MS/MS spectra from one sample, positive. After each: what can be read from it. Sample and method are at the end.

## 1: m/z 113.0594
53.002; 0.02
55.018; 0.01
55.054; 0.02
56.050; 0.01
57.034; 0.04 <C3H5O+>
57.070; 0.01
65.039; 0.01
67.054; 0.18 <C5H7+>
68.049; 0.17
69.033; 0.56 <C4H5O+>
69.070; 0.06 <C5H9+>
70.029; 0.10
70.037; 0.01
70.065; 0.03
71.049; 0.12 <C4H7O+>
72.081; 0.06
72.937; 0.10
79.054; 0.06
84.081; 0.01
85.065; 0.06 <C5H9O+>
86.060; 0.02
90.947; 0.05
94.028; 0.03
94.065; 0.01
95.013; 0.09
95.049; 0.14 <C6H7O+>
95.085; 0.02
96.008; 0.06
96.080; 0.09
97.065; 0.02
108.958; 0.02
113.059; 1.00 <C6H9O2+ precursor>
Composition C6H9O2+; not identified further. Confidence 1.00. RT 1.1 min.
Ranked candidates for C6H10O3 [M+H-H2O]+: (Hydroxyethyl)methacrylate, C=C(C)C(=O)OCCO, p=14%; something else, p=86%

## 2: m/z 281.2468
55.054; 0.44 <C4H7+>
57.070; 0.45 <C4H9+>
67.054; 0.37 <C5H7+>
69.070; 1.00 <C5H9+>
71.085; 0.29 <C5H11+>
81.070; 0.68 <C6H9+>
83.085; 0.93 <C6H11+>
93.070; 0.27 <C7H9+>
95.085; 0.76 <C7H11+>
97.101; 0.94 <C7H13+>
105.070; 0.15 <C8H9+>
107.085; 0.28 <C8H11+>
109.101; 0.55 <C8H13+>
111.080; 0.20 <C7H11O+>
111.116; 0.46 <C8H15+>
119.085; 0.24 <C9H11+>
121.101; 0.25
123.117; 0.22 <C9H15+>
133.101; 0.36 <C10H13+>
135.116; 0.24 <C10H15+>
147.116; 0.29 <C11H15+>
149.132; 0.20 <C11H17+>
151.111; 0.17 <C10H15O+>
161.132; 0.29
163.148; 0.18 <C12H19+>
165.127; 0.17 <C11H17O+>
175.148; 0.24
178.086; 0.16
179.143; 0.16 <C12H19O+>
219.065; 0.16
221.044; 0.17
240.019; 0.42
245.226; 0.57 <C18H29+>
258.034; 0.53
258.091; 0.15
263.236; 0.45 <C18H31O+>
Composition C18H33O2+; not identified further. Class: Fatty Acyls. Confidence 1.00. RT 1.1 min.

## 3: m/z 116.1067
55.018; 0.01
55.054; 0.02 <C4H7+>
56.050; 0.02 <C3H6N+>
56.965; 0.02
57.034; 0.07 <C3H5O+>
57.070; 0.31 <C4H9+>
58.029; 0.01
58.073; 0.01
59.049; 0.01
60.045; 0.01
61.028; 0.01
69.033; 0.03
69.070; 0.07 <C5H9+>
70.065; 0.28 <C4H8N+>
71.049; 0.02 <C4H7O+>
71.085; 0.01
72.044; 0.01 <C3H6NO+>
72.081; 0.02 <C4H10N+>
73.028; 0.02
73.065; 0.02 <C4H9O+>
74.060; 0.02 <C3H8NO+>
84.044; 0.01
87.068; 0.02
88.076; 0.02 <C4H10NO+>
97.065; 0.01
98.060; 0.03
98.096; 0.08 <C6H12N+>
99.044; 0.02
100.112; 0.01
116.107; 1.00 <C6H14NO+ precursor>
Composition C6H14NO+; not identified further. Confidence 1.00. RT 1.1 min.

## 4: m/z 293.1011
69.033; 0.03 <C4H5O+>
136.062; 0.04
191.106; 0.03 <C12H15O2+>
197.059; 0.03 <C13H9O2+>
198.067; 0.03
201.090; 0.09 <C13H13O2+>
203.106; 0.03 <C13H15O2+>
211.075; 0.05 <C14H11O2+>
213.091; 0.06 <C14H13O2+>
215.068; 0.02
225.054; 0.02 <C14H9O3+>
226.038; 0.02
229.085; 0.26 <C14H13O3+>
231.100; 0.04
239.069; 0.07 <C15H11O3+>
243.064; 0.03
247.097; 0.02
257.080; 1.00 <C15H13O4+>
258.084; 0.07
275.091; 0.30 <C15H15O5+>
276.094; 0.03
293.100; 0.03 <C15H17O6+ precursor>
[M+H]+ of Altenuene (C15H16O6); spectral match. C1(=O)OC2(C)CC(O)C(O)C=C2c2cc(OC)cc(O)c21. (Benzopyrans). RT 1.1 min.

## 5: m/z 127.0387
53.039; 0.02 <C4H5+>
55.018; 0.01 <C3H3O+>
55.054; 0.01 <C4H7+>
57.034; 0.01 <C3H5O+>
67.054; 0.01
71.049; 0.02 <C4H7O+>
79.054; 0.01
81.033; 0.11 <C5H5O+>
81.070; 0.07
82.037; 0.01
82.065; 0.07
83.049; 0.01 <C5H7O+>
84.044; 0.01
84.080; 0.01
85.028; 0.01 <C4H5O2+>
85.051; 0.02
85.065; 0.03
98.060; 0.01
99.044; 0.02 <C5H7O2+>
100.075; 0.01
109.028; 0.12 <C6H5O2+>
109.065; 0.02
109.101; 0.01
110.032; 0.01
110.060; 0.02
127.039; 1.00 <C6H7O3+ precursor>
Composition C6H7O3+; not identified further. Confidence 1.00. RT 1.2 min.

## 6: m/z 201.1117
59.049; 0.07 <C3H7O+>
67.054; 0.07 <C5H7+>
69.070; 0.10 <C5H9+>
79.054; 0.61 <C6H7+>
81.070; 0.09 <C6H9+>
91.054; 0.08 <C7H7+>
93.070; 0.43 <C7H9+>
95.049; 0.04
95.085; 0.13 <C7H11+>
97.028; 0.06 <C5H5O2+>
97.065; 0.05 <C6H9O+>
105.070; 0.03
107.049; 0.03
109.065; 0.04 <C7H9O+>
109.101; 0.17 <C8H13+>
115.039; 0.05 <C5H7O3+>
115.979; 0.05
119.085; 0.36 <C9H11+>
121.065; 0.18 <C8H9O+>
121.101; 0.42
123.044; 0.14 <C7H7O2+>
123.080; 0.13 <C8H11O+>
129.070; 0.03
131.974; 0.15
137.096; 0.34 <C9H13O+>
139.074; 0.03
141.054; 0.04 <C7H9O3+>
147.080; 0.28 <C10H11O+>
149.984; 0.09
159.969; 0.07
165.091; 1.00 <C10H13O2+>
166.094; 0.06
177.979; 0.09
183.101; 0.52 <C10H15O3+>
184.105; 0.03
201.112; 0.96 <C10H17O4+ precursor>
Composition C10H17O4+; not identified further. Confidence 1.00. RT 1.2 min.

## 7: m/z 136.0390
53.039; 0.03 <C4H5+>
67.054; 0.01
79.054; 0.03
80.049; 0.15 <C5H6N+>
81.033; 0.02 <C5H5O+>
81.070; 0.02
91.054; 0.03
93.070; 0.01
94.028; 0.02 <C5H4NO+>
95.036; 0.01
95.049; 0.01
107.049; 0.02
107.085; 0.02
108.044; 0.39 <C6H6NO+>
109.028; 0.15 <C6H5O2+>
109.065; 0.03
119.049; 0.02
123.031; 0.03
126.055; 0.03
127.039; 0.09
136.039; 1.00 <C7H6NO2+ precursor>
Composition C7H6NO2+; not identified further. Confidence 0.98. RT 1.2 min.

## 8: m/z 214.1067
57.070; 0.13 <C4H9+>
69.070; 0.05 <C5H9+>
70.065; 0.07 <C4H8N+>
74.023; 0.10 <C2H4NO2+>
81.070; 0.05 <C6H9+>
85.065; 0.07 <C5H9O+>
86.096; 0.10 <C5H12N+>
93.070; 0.06 <C7H9+>
95.085; 0.05 <C7H11+>
109.101; 0.04
110.060; 0.04
119.085; 0.10 <C9H11+>
130.086; 0.20 <C6H12NO2+>
137.096; 0.06 <C9H13O+>
139.072; 0.05
147.080; 0.05
149.940; 0.09
151.021; 0.05
151.072; 0.41
152.076; 0.03
153.054; 0.03
153.088; 0.03
154.032; 0.13
154.086; 0.06 <C8H12NO2+>
155.070; 0.05 <C8H11O3+>
165.090; 0.13
169.031; 0.03
169.097; 0.14
172.042; 0.22
172.096; 1.00 <C8H14NO3+>
173.100; 0.04
179.106; 0.03
183.101; 0.04
196.096; 0.09 <C10H14NO3+>
197.092; 0.07
214.107; 0.24 <C10H16NO4+ precursor>
Composition C10H16NO4+; not identified further. Confidence 1.00. RT 1.2 min.

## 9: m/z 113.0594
53.002; 0.02
55.054; 0.01
57.034; 0.03 <C3H5O+>
57.070; 0.02
67.054; 0.15 <C5H7+>
68.049; 0.13
69.033; 0.59 <C4H5O+>
69.070; 0.05 <C5H9+>
70.029; 0.09
70.037; 0.02
70.065; 0.02
71.049; 0.17 <C4H7O+>
72.081; 0.02
72.937; 0.12
79.054; 0.04
84.044; 0.01
84.081; 0.01
85.065; 0.05 <C5H9O+>
90.947; 0.08
94.028; 0.02
94.065; 0.01
95.013; 0.06
95.049; 0.12 <C6H7O+>
95.085; 0.03
96.008; 0.05
96.044; 0.01
96.081; 0.08
97.065; 0.01
108.958; 0.03
113.059; 1.00 <C6H9O2+ precursor>
Composition C6H9O2+; not identified further. May be an in-source fragment. Confidence 1.00. RT 1.2 min.

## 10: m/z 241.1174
109.076; 0.02
121.076; 0.11 <C7H9N2+>
133.076; 0.07 <C8H9N2+>
135.091; 0.15 <C8H11N2+>
137.070; 0.03
145.076; 0.11 <C9H9N2+>
163.086; 1.00 <C9H11N2O+>
164.090; 0.04
177.979; 0.03
181.097; 0.43 <C9H13N2O2+>
198.008; 0.05
199.109; 0.08
223.107; 0.64 <C11H15N2O3+>
224.111; 0.03
241.120; 0.21 <C11H17N2O4+ precursor>
Likely formula C11H16N2O4 ([M+H]+, ion C11H17N2O4+). Confidence 0.96. RT 1.2 min.

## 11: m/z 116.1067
55.018; 0.01
55.054; 0.01
56.050; 0.02 <C3H6N+>
56.965; 0.02
57.034; 0.05 <C3H5O+>
57.070; 0.35 <C4H9+>
58.029; 0.01
58.073; 0.01
60.044; 0.07 <C2H6NO+>
69.033; 0.03
69.070; 0.08 <C5H9+>
70.065; 0.25 <C4H8N+>
71.049; 0.03 <C4H7O+>
71.068; 0.01
72.044; 0.01
72.081; 0.02 <C4H10N+>
73.028; 0.02
73.065; 0.02 <C4H9O+>
74.060; 0.01 <C3H8NO+>
85.065; 0.01
87.068; 0.02
88.075; 0.02 <C4H10NO+>
97.064; 0.02
98.060; 0.03
98.096; 0.09 <C6H12N+>
99.044; 0.02
100.112; 0.01
116.107; 1.00 <C6H14NO+ precursor>
Composition C6H14NO+; not identified further. Confidence 1.00. RT 1.3 min.

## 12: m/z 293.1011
69.033; 0.03 <C4H5O+>
136.061; 0.09
139.072; 0.02
169.064; 0.02 <C12H9O+>
189.102; 0.04
197.059; 0.03 <C13H9O2+>
198.067; 0.04
201.090; 0.08 <C13H13O2+>
203.106; 0.03 <C13H15O2+>
211.075; 0.05 <C14H11O2+>
213.091; 0.06 <C14H13O2+>
215.069; 0.02 <C13H11O3+>
225.055; 0.02 <C14H9O3+>
229.085; 0.26 <C14H13O3+>
230.088; 0.03
231.101; 0.03 <C14H15O3+>
231.113; 0.03
239.070; 0.08 <C15H11O3+>
243.064; 0.02
247.096; 0.03
257.080; 1.00 <C15H13O4+>
258.084; 0.09
269.988; 0.02
275.091; 0.31 <C15H15O5+>
276.094; 0.02
293.100; 0.07 <C15H17O6+ precursor>
[M+H]+, C15H16O6, COc1cc(O)c2c(c1)C1=CC(O)C(O)CC1(C)OC2=O, Altenuene [level 2]. (Benzopyrans). RT 1.3 min.

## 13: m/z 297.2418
55.054; 0.18 <C4H7+>
57.070; 0.24 <C4H9+>
67.054; 0.51 <C5H7+>
69.070; 0.38 <C5H9+>
71.085; 0.68 <C5H11+>
79.054; 0.19 <C6H7+>
81.070; 0.82 <C6H9+>
83.085; 0.34 <C6H11+>
93.070; 0.24 <C7H9+>
95.085; 0.87 <C7H11+>
97.101; 0.35 <C7H13+>
99.080; 0.58 <C6H11O+>
107.085; 0.33 <C8H11+>
109.101; 0.48 <C8H13+>
121.101; 0.35
123.116; 0.25 <C9H15+>
125.096; 0.31 <C8H13O+>
135.117; 0.32 <C10H15+>
137.132; 0.17 <C10H17+>
147.117; 0.29 <C11H15+>
149.132; 0.13 <C11H17+>
153.127; 0.21 <C10H17O+>
163.148; 0.16 <C12H19+>
169.122; 0.17 <C10H17O2+>
183.137; 0.23 <C11H19O2+>
205.080; 0.20
211.065; 0.27
226.038; 0.26
232.927; 0.33
243.211; 0.16 <C18H27+>
250.939; 0.29
252.017; 0.29
256.123; 0.33
256.263; 0.14
261.221; 0.34 <C18H29O+>
279.231; 1.00 <C18H31O2+>
Composition C18H33O3+; not identified further. Confidence 1.00. RT 1.3 min.

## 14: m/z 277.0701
81.070; 0.08 <C6H9+>
93.070; 0.08 <C7H9+>
95.085; 0.05
107.085; 0.07
109.101; 0.04
119.085; 0.05
121.101; 0.07
133.101; 0.04
135.117; 0.05
145.101; 0.04 <C11H13+>
147.116; 0.04
159.117; 0.04
161.132; 0.04
163.148; 0.15
175.075; 0.11 <C11H11O2+>
177.090; 0.11 <C11H13O2+>
203.070; 0.44 <C12H11O3+>
205.085; 0.20 <C12H13O3+>
217.049; 0.04
217.085; 0.08
217.195; 0.04
226.037; 0.09
231.064; 1.00 <C13H11O4+>
232.067; 0.08
233.080; 0.43 <C13H13O4+>
234.084; 0.04
235.096; 0.04
235.169; 0.05
253.880; 0.04
258.084; 0.08
259.059; 0.92 <C14H11O5+>
259.206; 0.04
260.063; 0.06
260.103; 0.07
261.076; 0.04
277.070; 0.28 <C14H13O6+ precursor>
Likely formula C14H12O6 ([M+H]+, ion C14H13O6+). Confidence 0.96. RT 1.3 min.

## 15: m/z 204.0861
60.044; 1.00 <C2H6NO+>
69.034; 0.14 <C4H5O+>
69.070; 0.07 <C5H9+>
79.054; 0.09 <C6H7+>
81.070; 0.09 <C6H9+>
83.049; 0.06 <C5H7O+>
84.044; 0.07 <C4H6NO+>
85.028; 0.11 <C4H5O2+>
86.096; 0.07 <C5H12N+>
91.054; 0.07 <C7H7+>
93.070; 0.06 <C7H9+>
95.085; 0.06 <C7H11+>
97.028; 0.10 <C5H5O2+>
109.028; 0.08 <C6H5O2+>
109.064; 0.14 <C7H9O+>
119.085; 0.07
121.101; 0.11
123.080; 0.06
126.055; 0.23 <C6H8NO2+>
127.039; 0.08 <C6H7O3+>
138.055; 0.27 <C7H8NO2+>
139.982; 0.09
144.065; 0.11 <C6H10NO3+>
144.080; 0.14
145.101; 0.11
147.080; 0.06
153.018; 0.06
158.060; 0.09
159.116; 0.06
165.090; 0.06
167.096; 0.08
169.085; 0.13
177.054; 0.06
177.090; 0.08
185.107; 0.06
204.086; 0.10 <C8H14NO5+ precursor>
Composition C8H14NO5+; not identified further. Confidence 0.98. RT 1.3 min.

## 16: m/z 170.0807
58.029; 0.19 <C2H4NO+>
67.054; 0.15 <C5H7+>
69.070; 0.36 <C5H9+>
72.044; 0.34 <C3H6NO+>
79.054; 0.29 <C6H7+>
81.070; 0.39 <C6H9+>
83.049; 0.22 <C5H7O+>
83.085; 0.20 <C6H11+>
86.096; 0.32 <C5H12N+>
88.952; 0.20
89.071; 0.57
91.054; 0.24 <C7H7+>
95.085; 0.17 <C7H11+>
97.007; 0.20
97.065; 0.49 <C6H9O+>
107.085; 0.17
109.028; 0.30 <C6H5O2+>
109.065; 0.84 <C7H9O+>
111.044; 0.55 <C6H7O2+>
123.044; 0.33 <C7H7O2+>
123.080; 0.60
124.075; 0.24 <C7H10NO+>
125.059; 0.38 <C7H9O2+>
127.075; 0.17 <C7H11O2+>
128.950; 0.62
130.008; 0.18
139.072; 0.17
142.122; 0.16
146.961; 0.81
146.980; 0.18
148.018; 0.41
151.074; 0.25
152.033; 0.18
152.069; 0.21 <C8H10NO2+>
153.054; 0.27 <C8H9O3+>
170.081; 1.00 <C8H12NO3+ precursor>
Composition C8H12NO3+; not identified further. Confidence 1.00. RT 1.3 min.

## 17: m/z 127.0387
53.039; 0.02 <C4H5+>
55.018; 0.01 <C3H3O+>
55.054; 0.02 <C4H7+>
57.034; 0.01 <C3H5O+>
67.018; 0.01
67.054; 0.02
69.033; 0.01 <C4H5O+>
69.070; 0.01
71.049; 0.02 <C4H7O+>
79.054; 0.02
80.049; 0.01
81.033; 0.15 <C5H5O+>
81.070; 0.11
82.037; 0.01
82.065; 0.11
83.049; 0.01 <C5H7O+>
84.044; 0.01
84.081; 0.01
84.960; 0.01
85.028; 0.02 <C4H5O2+>
85.051; 0.03
85.065; 0.03
86.060; 0.01
86.096; 0.01
98.060; 0.01
99.044; 0.02 <C5H7O2+>
99.080; 0.01
100.076; 0.02
108.044; 0.01
109.028; 0.15 <C6H5O2+>
109.064; 0.04
109.101; 0.01
110.023; 0.01
110.032; 0.01
110.060; 0.03
127.039; 1.00 <C6H7O3+ precursor>
Composition C6H7O3+; not identified further. Confidence 1.00. RT 1.4 min.

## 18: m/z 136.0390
53.039; 0.05 <C4H5+>
67.054; 0.02
68.013; 0.04 <C3H2NO+>
79.054; 0.04
80.049; 0.05 <C5H6N+>
81.033; 0.08 <C5H5O+>
81.070; 0.03
91.054; 0.05
93.070; 0.03
107.049; 0.03
107.085; 0.02
108.044; 0.80 <C6H6NO+>
109.028; 0.23 <C6H5O2+>
109.048; 0.04
109.065; 0.04
119.049; 0.02
127.039; 0.13
136.039; 1.00 <C7H6NO2+ precursor>
Composition C7H6NO2+; not identified further. Confidence 0.98. RT 1.4 min.

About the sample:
Organism or sample type: Alternaria
MS platform: Q Exactive
Material: fungal culture extract
Extract: ethyl acetate
Time: 3 weeks
Method: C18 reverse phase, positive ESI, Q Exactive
Data set: Chemical and Genetic Fungal Diversity
Repository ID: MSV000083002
